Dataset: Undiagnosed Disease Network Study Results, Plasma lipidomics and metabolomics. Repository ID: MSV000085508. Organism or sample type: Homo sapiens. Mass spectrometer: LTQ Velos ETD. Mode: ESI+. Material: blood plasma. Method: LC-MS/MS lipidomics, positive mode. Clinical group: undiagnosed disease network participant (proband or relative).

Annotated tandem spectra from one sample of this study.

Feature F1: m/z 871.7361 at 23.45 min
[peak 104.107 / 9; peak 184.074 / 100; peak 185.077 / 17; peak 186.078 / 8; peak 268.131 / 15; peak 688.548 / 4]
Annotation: Unassigned.

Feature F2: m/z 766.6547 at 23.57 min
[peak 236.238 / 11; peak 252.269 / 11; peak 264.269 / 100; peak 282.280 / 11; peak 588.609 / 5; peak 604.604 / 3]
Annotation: C46H88NO7+; most likely C46H89NO8 as [M+H-H2O]+. No structure assigned.

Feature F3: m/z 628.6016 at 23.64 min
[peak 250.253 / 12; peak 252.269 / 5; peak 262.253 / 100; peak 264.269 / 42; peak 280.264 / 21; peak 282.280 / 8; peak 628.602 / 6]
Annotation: Main product ions: 264.269 C18H34N+, 262.253 C18H32N+. Cer 42:3;O2, C42H79NO3, [M+H-H2O]+; ceramide by its class-specific fragments.

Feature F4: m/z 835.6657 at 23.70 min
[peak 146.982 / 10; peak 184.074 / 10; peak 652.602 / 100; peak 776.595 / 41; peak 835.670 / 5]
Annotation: Peaks explained: 776.595 C44H84NNaO6P+, 146.982 C2H5NaO4P+. C47H93N2NaO6P+; most likely C47H93N2O6P as [M+Na]+. No structure assigned. Likely class: Sphingolipids.

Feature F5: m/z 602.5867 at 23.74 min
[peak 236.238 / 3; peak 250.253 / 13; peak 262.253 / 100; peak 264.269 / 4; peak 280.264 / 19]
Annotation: Ion formula C40H76NO2+; adduct and structure open.

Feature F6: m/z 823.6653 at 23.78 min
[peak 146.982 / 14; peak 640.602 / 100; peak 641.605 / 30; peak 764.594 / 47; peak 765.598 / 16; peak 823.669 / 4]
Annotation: C46H93N2NaO6P+; most likely C46H93N2O6P as [M+Na]+. No structure assigned.

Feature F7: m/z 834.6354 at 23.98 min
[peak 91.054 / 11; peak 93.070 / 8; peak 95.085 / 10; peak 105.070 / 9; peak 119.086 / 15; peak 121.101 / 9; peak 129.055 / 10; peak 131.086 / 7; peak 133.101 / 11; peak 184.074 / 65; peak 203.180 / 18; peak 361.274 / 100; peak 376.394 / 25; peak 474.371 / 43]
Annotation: Ion formula C49H89NO7P+; adduct and structure open.

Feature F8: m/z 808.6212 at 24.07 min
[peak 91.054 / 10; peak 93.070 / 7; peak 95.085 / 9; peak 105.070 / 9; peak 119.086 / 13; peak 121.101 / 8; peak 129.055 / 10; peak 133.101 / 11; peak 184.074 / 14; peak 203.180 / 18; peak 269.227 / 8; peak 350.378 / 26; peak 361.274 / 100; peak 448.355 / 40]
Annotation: Ion formula C47H87NO7P+; adduct and structure open.

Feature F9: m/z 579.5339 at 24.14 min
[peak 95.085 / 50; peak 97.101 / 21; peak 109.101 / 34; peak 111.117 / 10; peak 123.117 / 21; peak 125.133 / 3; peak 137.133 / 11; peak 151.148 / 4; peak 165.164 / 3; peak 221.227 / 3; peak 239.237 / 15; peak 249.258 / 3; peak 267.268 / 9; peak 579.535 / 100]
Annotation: Ion formula C37H71O4+; adduct and structure open.

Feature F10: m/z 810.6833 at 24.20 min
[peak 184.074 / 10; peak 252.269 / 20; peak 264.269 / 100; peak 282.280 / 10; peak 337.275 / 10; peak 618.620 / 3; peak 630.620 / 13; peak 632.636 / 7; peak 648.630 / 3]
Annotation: Level 3: HexCer 18:1;O2/24:1 | C48H91NO8 | [M+H]+.

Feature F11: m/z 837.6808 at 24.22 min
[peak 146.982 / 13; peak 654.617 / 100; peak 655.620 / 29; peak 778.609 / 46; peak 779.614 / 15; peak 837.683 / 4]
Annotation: C47H95N2NaO6P+; most likely C47H95N2O6P as [M+Na]+. No structure assigned.

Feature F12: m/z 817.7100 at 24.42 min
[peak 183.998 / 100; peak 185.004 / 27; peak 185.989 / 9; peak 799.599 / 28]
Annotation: No confident match or formula.

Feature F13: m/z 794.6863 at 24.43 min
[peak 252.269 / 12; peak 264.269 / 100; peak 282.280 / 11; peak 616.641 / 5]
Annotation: Assigned ions: 616.641 C42H82NO+, 282.280 C18H36NO+, 264.269 C18H34N+, 252.269 C17H34N+. C48H92NO7+; most likely C48H93NO8 as [M+H-H2O]+. No structure assigned.

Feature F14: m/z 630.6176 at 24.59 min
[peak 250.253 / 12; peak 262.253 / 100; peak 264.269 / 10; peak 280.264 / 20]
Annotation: Ion formula C42H80NO2+; adduct and structure open.

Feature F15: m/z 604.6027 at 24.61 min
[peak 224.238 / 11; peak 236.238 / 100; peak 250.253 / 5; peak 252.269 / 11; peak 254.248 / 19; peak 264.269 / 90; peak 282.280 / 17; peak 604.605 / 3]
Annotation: Level 3: Cer 40:1;O2 | C40H79NO3 | [M+H-H2O]+. Sum composition; the individual chains are not resolved.

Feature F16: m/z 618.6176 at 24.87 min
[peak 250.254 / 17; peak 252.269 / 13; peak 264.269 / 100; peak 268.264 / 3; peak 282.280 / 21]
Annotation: Level 3: Cer 18:1;O2/23:0 | C41H81NO3 | [M+H-H2O]+.

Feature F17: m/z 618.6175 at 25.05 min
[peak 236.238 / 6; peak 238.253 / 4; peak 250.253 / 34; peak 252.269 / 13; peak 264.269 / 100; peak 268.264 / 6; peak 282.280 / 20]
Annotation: Fragment formulas: 282.280 C18H36NO+, 268.264 C17H34NO+, 264.269 C18H34N+, 252.269 C17H34N+, 250.253 C17H32N+, 236.238 C16H30N+. Cer 41:1;O2, C41H81NO3, [M+H-H2O]+; ceramide by its class-specific fragments.

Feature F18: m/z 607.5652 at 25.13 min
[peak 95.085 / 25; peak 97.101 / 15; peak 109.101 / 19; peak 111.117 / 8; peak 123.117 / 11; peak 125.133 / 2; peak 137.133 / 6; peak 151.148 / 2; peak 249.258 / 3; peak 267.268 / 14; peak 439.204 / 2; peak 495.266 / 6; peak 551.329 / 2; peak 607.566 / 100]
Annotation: Peaks explained: 267.268 C18H35O+, 123.117 C9H15+, 111.117 C8H15+, 109.101 C8H13+, 97.101 C7H13+, 95.085 C7H11+. Ion formula C39H75O4+; adduct and structure open. Likely class: Glycerolipids.

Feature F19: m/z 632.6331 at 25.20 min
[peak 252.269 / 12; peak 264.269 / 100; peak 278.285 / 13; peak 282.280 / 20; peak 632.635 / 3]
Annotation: Fragment formulas: 282.280 C18H36NO+, 264.269 C18H34N+. Ion formula C42H82NO2+; adduct and structure open.

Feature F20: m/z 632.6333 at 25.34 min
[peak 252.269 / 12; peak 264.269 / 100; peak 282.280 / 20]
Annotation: Head-group and chain ions give ceramide: Cer 18:1;O2/24:0, C42H83NO3, [M+H-H2O]+. Double-bond positions are not determined.

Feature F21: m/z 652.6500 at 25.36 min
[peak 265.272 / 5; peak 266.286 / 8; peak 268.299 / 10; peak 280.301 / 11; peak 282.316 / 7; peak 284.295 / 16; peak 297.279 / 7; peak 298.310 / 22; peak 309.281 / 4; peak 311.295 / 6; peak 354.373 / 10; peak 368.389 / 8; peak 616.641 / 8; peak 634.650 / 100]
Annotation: Unknown.

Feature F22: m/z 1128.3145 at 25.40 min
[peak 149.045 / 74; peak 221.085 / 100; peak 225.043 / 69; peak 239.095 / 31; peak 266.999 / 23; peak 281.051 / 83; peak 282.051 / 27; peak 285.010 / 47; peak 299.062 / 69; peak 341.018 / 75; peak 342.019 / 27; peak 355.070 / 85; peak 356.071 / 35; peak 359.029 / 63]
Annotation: Unassigned.

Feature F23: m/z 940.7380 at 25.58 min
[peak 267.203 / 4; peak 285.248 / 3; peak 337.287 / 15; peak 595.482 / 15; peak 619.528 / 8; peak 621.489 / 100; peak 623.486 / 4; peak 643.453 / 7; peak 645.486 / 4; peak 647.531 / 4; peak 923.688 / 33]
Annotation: C61H98NO6+; most likely C61H94O6 as [M+NH4]+. No structure assigned.

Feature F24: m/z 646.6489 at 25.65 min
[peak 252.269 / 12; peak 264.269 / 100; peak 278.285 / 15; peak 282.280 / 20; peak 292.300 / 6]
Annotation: Fragments: 282.280 C18H36NO+, 278.285 C19H36N+, 264.269 C18H34N+, 252.269 C17H34N+. Fragments are those of a ceramide. Mass fits Cer 18:1;O2/25:0, C43H85NO3, as [M+H-H2O]+.

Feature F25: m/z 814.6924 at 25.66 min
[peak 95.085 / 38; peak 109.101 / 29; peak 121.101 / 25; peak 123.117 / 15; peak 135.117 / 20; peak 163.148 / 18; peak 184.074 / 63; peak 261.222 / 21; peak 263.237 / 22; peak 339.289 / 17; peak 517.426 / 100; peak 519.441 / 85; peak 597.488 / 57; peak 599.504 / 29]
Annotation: Lipid: TG 48:5 (C51H88O6, [M+NH4]+).

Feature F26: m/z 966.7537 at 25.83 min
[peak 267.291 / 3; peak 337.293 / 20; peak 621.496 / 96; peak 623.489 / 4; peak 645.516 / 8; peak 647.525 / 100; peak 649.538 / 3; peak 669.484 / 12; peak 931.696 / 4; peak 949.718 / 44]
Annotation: Ion formula C63H100NO6+; adduct and structure open.

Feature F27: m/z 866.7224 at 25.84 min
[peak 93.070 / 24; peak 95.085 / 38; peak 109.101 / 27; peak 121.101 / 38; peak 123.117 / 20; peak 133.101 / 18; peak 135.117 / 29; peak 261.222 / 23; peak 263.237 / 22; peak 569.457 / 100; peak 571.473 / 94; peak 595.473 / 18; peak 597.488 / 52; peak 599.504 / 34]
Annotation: Main product ions: 597.488 C39H65O4+, 571.473 C37H63O4+, 569.457 C37H61O4+. [M+NH4]+ of TG 52:7, C55H92O6 (rule-based lipid annotation). Only the total of carbons and double bonds is known.

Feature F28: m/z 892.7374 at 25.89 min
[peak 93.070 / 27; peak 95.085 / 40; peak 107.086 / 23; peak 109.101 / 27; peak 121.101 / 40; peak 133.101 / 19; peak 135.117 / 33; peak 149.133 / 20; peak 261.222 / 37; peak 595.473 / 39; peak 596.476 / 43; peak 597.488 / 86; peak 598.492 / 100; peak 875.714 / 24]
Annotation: Main product ions: 597.488 C39H65O4+, 95.085 C7H11+. triacylglycerol; TG 54:8; C57H94O6; [M+NH4]+.

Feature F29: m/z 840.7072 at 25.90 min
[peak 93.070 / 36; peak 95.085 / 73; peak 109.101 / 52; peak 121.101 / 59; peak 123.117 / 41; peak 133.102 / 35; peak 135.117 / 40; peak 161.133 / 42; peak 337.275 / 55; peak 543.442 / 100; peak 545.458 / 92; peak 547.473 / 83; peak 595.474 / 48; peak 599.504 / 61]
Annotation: Main product ions: 547.473 C35H63O4+, 545.458 C35H61O4+, 543.442 C35H59O4+. [M+NH4]+ of TG 50:6, C53H90O6 (rule-based lipid annotation).

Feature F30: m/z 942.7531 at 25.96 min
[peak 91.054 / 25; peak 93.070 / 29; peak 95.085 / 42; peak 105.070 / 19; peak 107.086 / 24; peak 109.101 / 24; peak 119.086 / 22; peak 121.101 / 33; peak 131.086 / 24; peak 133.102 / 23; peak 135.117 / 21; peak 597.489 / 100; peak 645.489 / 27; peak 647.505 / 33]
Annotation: triacylglycerol; TG 58:11; C61H96O6; [M+NH4]+.
